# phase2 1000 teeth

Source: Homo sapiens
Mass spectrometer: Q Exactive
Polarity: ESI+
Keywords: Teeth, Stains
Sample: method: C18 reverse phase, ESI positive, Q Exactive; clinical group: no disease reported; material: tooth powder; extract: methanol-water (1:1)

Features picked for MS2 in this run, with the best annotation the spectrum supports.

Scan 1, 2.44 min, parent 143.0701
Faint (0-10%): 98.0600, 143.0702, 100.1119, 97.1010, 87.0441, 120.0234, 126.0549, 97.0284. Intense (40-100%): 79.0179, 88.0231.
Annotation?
Ion formula C7H11O3+; adduct and structure open. Possibly formed in the source. Confidence 0.98.
Annotated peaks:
- 143.0702 C7H11O3+ precursor
- 79.0179 C5H3O+ (C2H8O2 lost)

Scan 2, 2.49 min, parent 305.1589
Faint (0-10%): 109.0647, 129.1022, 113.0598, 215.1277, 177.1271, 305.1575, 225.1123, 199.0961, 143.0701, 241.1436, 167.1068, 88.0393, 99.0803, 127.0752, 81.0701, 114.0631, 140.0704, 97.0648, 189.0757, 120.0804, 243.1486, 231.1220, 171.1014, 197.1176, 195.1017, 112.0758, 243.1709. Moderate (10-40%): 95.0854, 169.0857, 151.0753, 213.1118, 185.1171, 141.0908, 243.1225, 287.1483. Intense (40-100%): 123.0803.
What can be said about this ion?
Ion formula C14H25O7+; adduct and structure open. Confidence 0.99.
Annotated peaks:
- 305.1575 C14H25O7+ precursor
- 287.1483 C14H23O6+ (H2O lost)
- 243.1225 C12H19O5+ (C2H6O2 lost)
- 241.1436 C13H21O4+ (CH2O2 + H2O lost)
- 225.1123 C12H17O4+ (C2H8O3 lost)
- 215.1277 C11H19O4+ (C3H6O3 lost)
- 213.1118 C11H17O4+ (C3H8O3 lost)
- 199.0961 C10H15O4+
- 185.1171 C10H17O3+
- 177.1271 C12H17O+
- 169.0857 C9H13O3+
- 167.1068 C10H15O2+
- 151.0753 C9H11O2+
- 143.0701 C7H11O3+
- 141.0908 C8H13O2+
- 127.0752 C7H11O2+
- 123.0803 C8H11O+
- 113.0598 C6H9O2+
- 109.0647 C7H9O+
- 99.0803 C6H11O+
- 95.0854 C7H11+

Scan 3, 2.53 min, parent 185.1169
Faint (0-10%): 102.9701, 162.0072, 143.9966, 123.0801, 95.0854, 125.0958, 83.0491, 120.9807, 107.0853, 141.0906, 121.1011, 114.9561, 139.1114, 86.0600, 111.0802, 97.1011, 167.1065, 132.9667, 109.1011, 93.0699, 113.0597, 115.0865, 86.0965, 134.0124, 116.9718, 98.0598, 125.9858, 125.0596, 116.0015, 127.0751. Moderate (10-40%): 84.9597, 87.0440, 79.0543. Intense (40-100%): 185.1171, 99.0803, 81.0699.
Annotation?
Ion formula C10H17O3+; adduct and structure open. Confidence 0.98.
Annotated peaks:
- 185.1171 C10H17O3+ precursor
- 167.1065 C10H15O2+ (H2O lost)
- 141.0906 C8H13O2+ (C2H4O lost)
- 139.1114 C9H15O+ (CH2O2 lost)
- 125.0958 C8H13O+ (C2H4O2 lost)
- 123.0801 C8H11O+ (C2H6O2 lost)
- 121.1011 C9H13+ (CH2O2 + H2O lost)
- 113.0597 C6H9O2+ (C4H8O lost)
- 111.0802 C7H11O+ (C3H6O2 lost)
- 109.1011 C8H13+ (C2H4O3 lost)
- 107.0853 C8H11+ (C2H6O3 lost)
- 99.0803 C6H11O+ (C4H6O2 lost)
- 97.1011 C7H13+ (C3H4O3 lost)
- 95.0854 C7H11+ (C3H6O3 lost)
- 93.0699 C7H9+ (C3H8O3 lost)
- 87.0440 C4H7O2+ (C6H10O lost)
- 83.0491 C5H7O+
- 81.0699 C6H9+
- 79.0543 C6H7+

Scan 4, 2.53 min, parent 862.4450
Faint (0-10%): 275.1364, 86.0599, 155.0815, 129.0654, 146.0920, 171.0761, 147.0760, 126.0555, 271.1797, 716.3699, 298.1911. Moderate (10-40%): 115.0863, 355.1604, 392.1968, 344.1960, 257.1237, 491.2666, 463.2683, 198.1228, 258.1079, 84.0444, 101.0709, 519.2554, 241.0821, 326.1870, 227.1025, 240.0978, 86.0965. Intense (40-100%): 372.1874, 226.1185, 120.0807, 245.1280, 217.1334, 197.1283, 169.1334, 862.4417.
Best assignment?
C43H60N9O10+; most likely C43H59N9O10 as [M+H]+. No structure assigned. Confidence 0.94.
Annotated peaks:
- 862.4417 C43H60N9O10+ precursor
- 519.2554 C24H35N6O7+
- 344.1960 C19H26N3O3+
- 275.1364 C11H15N8O+
- 258.1079 C10H16N3O5+
- 245.1280 C14H17N2O2+
- 227.1025 C10H15N2O4+
- 226.1185 C10H16N3O3+
- 217.1334 C13H17N2O+
- 198.1228 C9H16N3O2+
- 197.1283 C10H17N2O2+
- 171.0761 C7H11N2O3+
- 169.1334 C9H17N2O+
- 155.0815 C7H11N2O2+
- 146.0920 C5H12N3O2+
- 129.0654 C5H9N2O2+
- 120.0807 C8H10N+
- 115.0863 C5H11N2O+
- 101.0709 C4H9N2O+
- 86.0965 C5H12N+
- 86.0599 C4H8NO+
- 84.0444 C4H6NO+
Possible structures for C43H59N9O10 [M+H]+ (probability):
- CC(C)C(N)C(=O)N1CCCC1C(=O)NC(Cc1ccccc1)C(=O)NC(Cc1ccccc1)C(=O)N1CCCC1C(=O)NC(CCC(N)=O)C(=O)NC(CCC(N)=O)C(=O)O (in silico): 0.21
- something else: 0.79

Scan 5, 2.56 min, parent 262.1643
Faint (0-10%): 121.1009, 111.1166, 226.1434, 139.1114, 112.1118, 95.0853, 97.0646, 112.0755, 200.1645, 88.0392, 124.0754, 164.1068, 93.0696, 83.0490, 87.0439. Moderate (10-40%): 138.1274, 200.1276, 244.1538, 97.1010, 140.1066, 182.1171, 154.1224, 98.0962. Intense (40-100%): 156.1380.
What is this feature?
Ion formula C12H24NO5+; adduct and structure open. Confidence 1.00.
Annotated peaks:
- 244.1538 C12H22NO4+ (H2O lost)
- 226.1434 C12H20NO3+ (2 H2O lost)
- 200.1276 C10H18NO3+ (C2H6O2 lost)
- 182.1171 C10H16NO2+ (C2H8O3 lost)
- 156.1380 C9H18NO+
- 154.1224 C9H16NO+
- 140.1066 C8H14NO+
- 139.1114 C9H15O+
- 138.1274 C9H16N+
- 121.1009 C9H13+
- 111.1166 C8H15+
- 98.0962 C6H12N+
- 97.1010 C7H13+

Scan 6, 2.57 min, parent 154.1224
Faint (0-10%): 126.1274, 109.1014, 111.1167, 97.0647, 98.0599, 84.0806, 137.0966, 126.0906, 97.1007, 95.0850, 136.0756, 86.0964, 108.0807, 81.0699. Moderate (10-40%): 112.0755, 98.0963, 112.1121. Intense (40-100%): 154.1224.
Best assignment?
Ion formula C9H16NO+; adduct and structure open. Confidence 1.00.
Annotated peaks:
- 154.1224 C9H16NO+ precursor
- 137.0966 C9H13O+ (NH3 lost)
- 126.1274 C8H16N+ (CO lost)
- 126.0906 C7H12NO+ (C2H4 lost)
- 112.1121 C7H14N+ (C2H2O lost)
- 112.0755 C6H10NO+ (C3H6 lost)
- 111.1167 C8H15+ (HNCO lost)
- 109.1014 C8H13+ (CH3NO lost)
- 108.0807 C7H10N+ (C2H6O lost)
- 98.0963 C6H12N+ (C3H4O lost)
- 98.0599 C5H8NO+ (C4H8 lost)
- 97.1007 C7H13+ (C2H3NO lost)
- 97.0647 C6H9O+ (C3H7N lost)
- 95.0850 C7H11+ (C2H5NO lost)
- 86.0964 C5H12N+ (C4H4O lost)
- 84.0806 C5H10N+ (C4H6O lost)
- 81.0699 C6H9+ (C3H7NO lost)

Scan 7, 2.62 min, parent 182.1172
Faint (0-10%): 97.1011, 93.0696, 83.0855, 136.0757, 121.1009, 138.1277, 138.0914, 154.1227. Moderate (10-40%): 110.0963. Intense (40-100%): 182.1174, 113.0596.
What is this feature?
Ion formula C10H16NO2+; adduct and structure open. Confidence 0.99.
Annotated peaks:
- 182.1174 C10H16NO2+ precursor
- 113.0596 C6H9O2+ (C4H7N lost)
- 110.0963 C7H12N+ (C3H4O2 lost)
- 97.1011 C7H13+ (C3H3NO2 lost)
- 93.0696 C7H9+ (C3H7NO2 lost)
- 83.0855 C6H11+ (C4H5NO2 lost)

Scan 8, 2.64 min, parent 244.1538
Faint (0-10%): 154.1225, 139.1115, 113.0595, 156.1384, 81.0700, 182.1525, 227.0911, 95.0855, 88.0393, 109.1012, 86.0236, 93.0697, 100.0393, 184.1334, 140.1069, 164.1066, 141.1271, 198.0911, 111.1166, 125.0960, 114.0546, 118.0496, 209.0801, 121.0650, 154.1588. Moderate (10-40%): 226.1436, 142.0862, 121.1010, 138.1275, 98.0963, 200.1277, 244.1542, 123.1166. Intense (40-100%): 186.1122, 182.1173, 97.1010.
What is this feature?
Ion formula C12H22NO4+; adduct and structure open. Confidence 0.99.
Annotated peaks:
- 244.1542 C12H22NO4+ precursor
- 226.1436 C12H20NO3+ (H2O lost)
- 200.1277 C10H18NO3+ (C2H4O lost)
- 186.1122 C9H16NO3+ (C3H6O lost)
- 182.1173 C10H16NO2+ (C2H6O2 lost)
- 156.1384 C9H18NO+ (C3H4O3 lost)
- 154.1225 C9H16NO+ (C3H6O3 lost)
- 142.0862 C7H12NO2+
- 139.1115 C9H15O+
- 138.1275 C9H16N+
- 123.1166 C9H15+
- 121.1010 C9H13+
- 113.0595 C6H9O2+
- 109.1012 C8H13+
- 100.0393 C4H6NO2+
- 98.0963 C6H12N+
- 97.1010 C7H13+
- 95.0855 C7H11+
- 93.0697 C7H9+
- 88.0393 C3H6NO2+
- 86.0236 C3H4NO2+
- 81.0700 C6H9+

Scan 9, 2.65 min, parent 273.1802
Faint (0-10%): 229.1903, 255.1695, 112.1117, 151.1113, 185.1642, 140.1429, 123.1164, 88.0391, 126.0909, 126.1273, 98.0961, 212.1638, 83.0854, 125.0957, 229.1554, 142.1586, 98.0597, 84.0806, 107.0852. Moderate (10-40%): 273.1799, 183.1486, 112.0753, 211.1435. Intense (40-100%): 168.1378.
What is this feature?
Ion formula C13H25N2O4+; adduct and structure open. Confidence 1.00.
Annotated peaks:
- 273.1799 C13H25N2O4+ precursor
- 255.1695 C13H23N2O3+ (H2O lost)
- 229.1903 C12H25N2O2+ (CO2 lost)
- 211.1435 C11H19N2O2+ (C2H6O2 lost)
- 185.1642 C10H21N2O+ (C3H4O3 lost)
- 183.1486 C10H19N2O+ (C3H6O3 lost)
- 168.1378 C10H18NO+
- 151.1113 C10H15O+
- 140.1429 C9H18N+
- 123.1164 C9H15+
- 112.1117 C7H14N+
- 112.0753 C6H10NO+
- 88.0391 C3H6NO2+

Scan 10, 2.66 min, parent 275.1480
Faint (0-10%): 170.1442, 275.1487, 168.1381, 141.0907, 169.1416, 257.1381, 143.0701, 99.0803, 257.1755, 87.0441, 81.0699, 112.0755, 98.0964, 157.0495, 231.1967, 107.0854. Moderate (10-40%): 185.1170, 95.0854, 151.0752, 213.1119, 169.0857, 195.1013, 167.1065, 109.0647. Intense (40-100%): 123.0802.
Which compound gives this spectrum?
C13H23O6+; most likely C13H22O6 as [M+H]+. No structure assigned. Confidence 0.96.
Annotated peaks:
- 275.1487 C13H23O6+ precursor
- 213.1119 C11H17O4+ (C2H6O2 lost)
- 195.1013 C11H15O3+ (C2H8O3 lost)
- 185.1170 C10H17O3+ (C3H6O3 lost)
- 169.0857 C9H13O3+
- 167.1065 C10H15O2+
- 151.0752 C9H11O2+
- 141.0907 C8H13O2+
- 123.0802 C8H11O+
- 109.0647 C7H9O+
- 95.0854 C7H11+

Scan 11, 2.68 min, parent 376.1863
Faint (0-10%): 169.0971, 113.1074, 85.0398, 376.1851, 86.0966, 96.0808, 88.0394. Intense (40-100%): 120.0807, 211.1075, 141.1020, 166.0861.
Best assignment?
C19H26N3O5+; most likely C19H25N3O5 as [M+H]+. No structure assigned. Likely class: Carboxylic acids and derivatives. Confidence 0.98.
Annotated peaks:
- 376.1851 C19H26N3O5+ precursor
- 211.1075 C10H15N2O3+
- 169.0971 C8H13N2O2+
- 166.0861 C9H12NO2+
- 141.1020 C7H13N2O+
- 120.0807 C8H10N+
- 113.1074 C6H13N2+
- 85.0398 C3H5N2O+
Possible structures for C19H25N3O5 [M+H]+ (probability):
- CC(C)CC1NC(=O)C(CC(=O)NC(Cc2ccccc2)C(=O)O)NC1=O (in silico): 0.22
- something else: 0.78

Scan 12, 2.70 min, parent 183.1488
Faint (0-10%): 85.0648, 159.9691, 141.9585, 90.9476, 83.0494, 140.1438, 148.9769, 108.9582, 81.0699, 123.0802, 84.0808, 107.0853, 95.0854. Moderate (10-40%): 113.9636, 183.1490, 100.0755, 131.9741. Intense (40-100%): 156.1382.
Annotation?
C10H19N2O+; most likely C10H18N2O as [M+H]+. No structure assigned. Confidence 0.94.
Annotated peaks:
- 183.1490 C10H19N2O+ precursor
- 156.1382 C9H18NO+ (HCN lost)
- 100.0755 C5H10NO+ (C5H9N lost)
- 85.0648 C5H9O+ (C5H10N2 lost)

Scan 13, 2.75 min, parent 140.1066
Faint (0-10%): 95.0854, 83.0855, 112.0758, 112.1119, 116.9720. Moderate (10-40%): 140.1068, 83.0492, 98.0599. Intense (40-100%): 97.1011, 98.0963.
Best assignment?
Ion formula C8H14NO+; adduct and structure open. Confidence 1.00.
Annotated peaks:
- 140.1068 C8H14NO+ precursor
- 98.0963 C6H12N+ (C2H2O lost)
- 98.0599 C5H8NO+ (C3H6 lost)
- 97.1011 C7H13+ (HNCO lost)
- 83.0492 C5H7O+ (C3H7N lost)

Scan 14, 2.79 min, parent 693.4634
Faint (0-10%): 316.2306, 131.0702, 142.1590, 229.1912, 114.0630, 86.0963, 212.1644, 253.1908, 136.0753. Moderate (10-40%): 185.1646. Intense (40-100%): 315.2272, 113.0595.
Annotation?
Unassigned.

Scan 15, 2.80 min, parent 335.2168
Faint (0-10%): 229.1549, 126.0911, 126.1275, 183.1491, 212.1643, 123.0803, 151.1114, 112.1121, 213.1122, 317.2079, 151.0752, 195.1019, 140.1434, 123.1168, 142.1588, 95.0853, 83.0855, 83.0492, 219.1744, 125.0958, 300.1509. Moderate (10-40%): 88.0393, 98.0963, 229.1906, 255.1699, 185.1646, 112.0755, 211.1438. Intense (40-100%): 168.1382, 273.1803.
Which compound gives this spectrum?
C15H31N2O6+; most likely C15H30N2O6 as [M+H]+. No structure assigned. Likely class: Carboxylic acids and derivatives. Confidence 0.99.
Annotated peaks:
- 273.1803 C13H25N2O4+ (C2H6O2 lost)
- 255.1699 C13H23N2O3+ (C2H8O3 lost)
- 229.1906 C12H25N2O2+
- 229.1549 C11H21N2O3+
- 212.1643 C12H22NO2+
- 185.1646 C10H21N2O+
- 183.1491 C10H19N2O+
- 168.1382 C10H18NO+
- 151.1114 C10H15O+
- 126.1275 C8H16N+
- 126.0911 C7H12NO+
- 123.0803 C8H11O+
- 112.0755 C6H10NO+
- 98.0963 C6H12N+
- 88.0393 C3H6NO2+
Possible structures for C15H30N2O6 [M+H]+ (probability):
- CC(CCNC(=O)OCCO)CC(C)(C)CNC(=O)OCCO: 0.19
- CC(CNC(=O)OCCO)CC(C)(C)CCNC(=O)OCCO: 0.11
- O=C(NCCCCCCCCCNC(=O)OCCO)OCCO (in silico): 0.04
- something else: 0.66

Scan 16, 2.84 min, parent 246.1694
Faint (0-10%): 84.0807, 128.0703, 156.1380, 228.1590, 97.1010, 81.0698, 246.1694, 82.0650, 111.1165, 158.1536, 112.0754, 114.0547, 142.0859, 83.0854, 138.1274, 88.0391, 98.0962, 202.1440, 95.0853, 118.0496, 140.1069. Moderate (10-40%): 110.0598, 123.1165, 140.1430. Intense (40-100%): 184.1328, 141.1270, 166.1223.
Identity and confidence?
Ion formula C12H24NO4+; adduct and structure open. Confidence 1.00.
Annotated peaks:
- 246.1694 C12H24NO4+ precursor
- 228.1590 C12H22NO3+ (H2O lost)
- 184.1328 C10H18NO2+ (C2H6O2 lost)
- 166.1223 C10H16NO+ (C2H8O3 lost)
- 156.1380 C9H18NO+ (C3H6O3 lost)
- 141.1270 C9H17O+
- 140.1430 C9H18N+
- 128.0703 C6H10NO2+
- 123.1165 C9H15+
- 110.0598 C6H8NO+
- 97.1010 C7H13+
- 84.0807 C5H10N+
- 82.0650 C5H8N+
- 81.0698 C6H9+

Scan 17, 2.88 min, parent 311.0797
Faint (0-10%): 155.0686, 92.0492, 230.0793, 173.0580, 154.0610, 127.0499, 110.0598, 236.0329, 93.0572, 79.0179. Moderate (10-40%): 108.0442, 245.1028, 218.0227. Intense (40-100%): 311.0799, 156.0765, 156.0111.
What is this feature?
Sulfadimethoxine, C12H14N4O4S, [M+H]+, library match (level 2). SMILES COc1cc(NS(=O)(=O)c2ccc(N)cc2)nc(OC)n1. Belongs to Benzenoids / Benzene and substituted derivatives.
Annotated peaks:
- 311.0799 C12H15N4O4S+ precursor
- 245.1028 C12H13N4O2+ (H2O2S lost)
- 218.0227 C6H8N3O4S+ (piece *S(=O)(=O)Nc1cc(OC)nc(OC)n1)
- 156.0765 C6H10N3O2+ (piece *Nc1cc(OC)nc(OC)n1)
- 156.0111 C6H6NO2S+ (piece *S(=O)(=O)c1ccc(N)cc1)
- 154.0610 C6H8N3O2+ (piece *Nc1cc(OC)nc(OC)n1)
- 127.0499 C5H7N2O2+
- 110.0598 C6H8NO+
- 108.0442 C6H6NO+
- 92.0492 C6H6N+ (piece *c1ccc(N)cc1)

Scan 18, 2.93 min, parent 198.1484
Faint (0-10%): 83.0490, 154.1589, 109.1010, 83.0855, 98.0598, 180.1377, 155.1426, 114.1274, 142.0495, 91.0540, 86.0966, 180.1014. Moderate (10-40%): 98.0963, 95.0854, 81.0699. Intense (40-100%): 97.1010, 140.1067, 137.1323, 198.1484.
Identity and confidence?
Ion formula C11H20NO2+; adduct and structure open. Confidence 0.99.
Annotated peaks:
- 198.1484 C11H20NO2+ precursor
- 180.1377 C11H18NO+ (H2O lost)
- 154.1589 C10H20N+ (CO2 lost)
- 140.1067 C8H14NO+ (C3H6O lost)
- 137.1323 C10H17+ (CH3NO2 lost)
- 109.1010 C8H13+ (C3H7NO2 lost)
- 98.0963 C6H12N+
- 98.0598 C5H8NO+
- 97.1010 C7H13+
- 95.0854 C7H11+
- 83.0855 C6H11+
- 83.0490 C5H7O+
- 81.0699 C6H9+
